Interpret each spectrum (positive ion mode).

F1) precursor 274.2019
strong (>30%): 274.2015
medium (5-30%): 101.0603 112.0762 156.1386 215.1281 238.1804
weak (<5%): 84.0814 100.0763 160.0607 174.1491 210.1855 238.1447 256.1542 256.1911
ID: C14H28NO4+; most likely C14H27NO4 as [M+H]+. No structure assigned. Likely class: Fatty Acyls. RT 224 s.
Structure candidates for C14H27NO4 [M+H]+, most likely first: O=C(O)CCCCCCCCNCCCCC(=O)O (in silico), p=16%; other, p=84%
Annotated peaks: 84.0814 = C5H10N+; 100.0763 = C5H10NO+; 101.0603 = C5H9O2+; 112.0762 = C6H10NO+; 156.1386 = C9H18NO+; 160.0607 = C6H10NO4+; 174.1491 = C9H20NO2+; 210.1855 = C13H24NO+ (loss of CH2O2 + H2O); 215.1281 = C11H19O4+ (loss of C3H9N); 238.1804 = C14H24NO2+ (loss of 2 H2O); 256.1911 = C14H26NO3+ (loss of H2O); 274.2015 = C14H28NO4+ (precursor)

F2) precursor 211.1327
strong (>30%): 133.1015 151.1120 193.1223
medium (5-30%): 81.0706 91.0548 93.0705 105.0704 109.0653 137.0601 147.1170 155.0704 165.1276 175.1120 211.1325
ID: Level 2: Jasmonic acid | C12H18O3 | [M+H]+ | C1CC(CC(=O)O)C(CC=CCC)C1=O. Compound class: Lipids and lipid-like molecules > Fatty Acyls. RT 226 s.
Annotated peaks: 81.0706 = C6H9+; 91.0548 = C7H7+; 93.0705 = C7H9+; 105.0704 = C8H9+; 109.0653 = C7H9O+; 133.1015 = C10H13+ (loss of C2H6O3); 137.0601 = C8H9O2+ (loss of C4H10O); 147.1170 = C11H15+ (loss of CH2O2 + H2O); 151.1120 = C10H15O+ (loss of C2H4O2); 155.0704 = C8H11O3+ (loss of C4H8); 165.1276 = C11H17O+ (loss of CH2O2); 175.1120 = C12H15O+ (loss of 2 H2O); 193.1223 = C12H17O2+ (loss of H2O); 211.1325 = C12H19O3+ (precursor)

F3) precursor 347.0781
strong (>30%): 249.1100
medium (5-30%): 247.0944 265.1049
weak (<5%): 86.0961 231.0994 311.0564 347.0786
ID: No annotation. RT 226 s.

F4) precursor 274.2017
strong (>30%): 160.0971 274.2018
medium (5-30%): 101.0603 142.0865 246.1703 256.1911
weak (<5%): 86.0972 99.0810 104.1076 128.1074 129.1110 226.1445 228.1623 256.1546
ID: Composition C14H28NO4+; not identified further. RT 237 s.
Annotated peaks: 86.0972 = C5H12N+; 99.0810 = C6H11O+; 101.0603 = C5H9O2+; 104.1076 = C5H14NO+; 142.0865 = C7H12NO2+; 160.0971 = C7H14NO3+; 246.1703 = C12H24NO4+ (loss of C2H4); 256.1911 = C14H26NO3+ (loss of H2O); 274.2018 = C14H28NO4+ (precursor)

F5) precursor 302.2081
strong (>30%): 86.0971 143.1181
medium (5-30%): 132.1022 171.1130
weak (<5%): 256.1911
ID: C14H28N3O4+; most likely C14H27N3O4 as [M+H]+. No structure assigned. RT 229 s.
Structure candidates for C14H27N3O4 [M+H]+, most likely first: Gly-Ile-Ile, CCC(C)C(NC(=O)C(NC(=O)CN)C(C)CC)C(=O)O, p=17%; Gly-Leu-Ile, CCC(C)C(NC(=O)C(CC(C)C)NC(=O)CN)C(=O)O, p=5%; Gly-Ile-Leu, CCC(C)C(NC(=O)CN)C(=O)NC(CC(C)C)C(=O)O, p=4%; other, p=74%
Annotated peaks: 86.0971 = C5H12N+; 132.1022 = C6H14NO2+; 143.1181 = C7H15N2O+; 171.1130 = C8H15N2O2+

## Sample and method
Source: Mus musculus
Mass spectrometer: Q Exactive
Study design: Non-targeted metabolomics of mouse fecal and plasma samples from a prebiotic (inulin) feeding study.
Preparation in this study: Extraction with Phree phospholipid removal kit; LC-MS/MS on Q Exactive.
Material: feces
Extract: Phree phospholipid removal kit
Treatment: inulin prebiotic
Dataset: Plasma and Fecal Samples
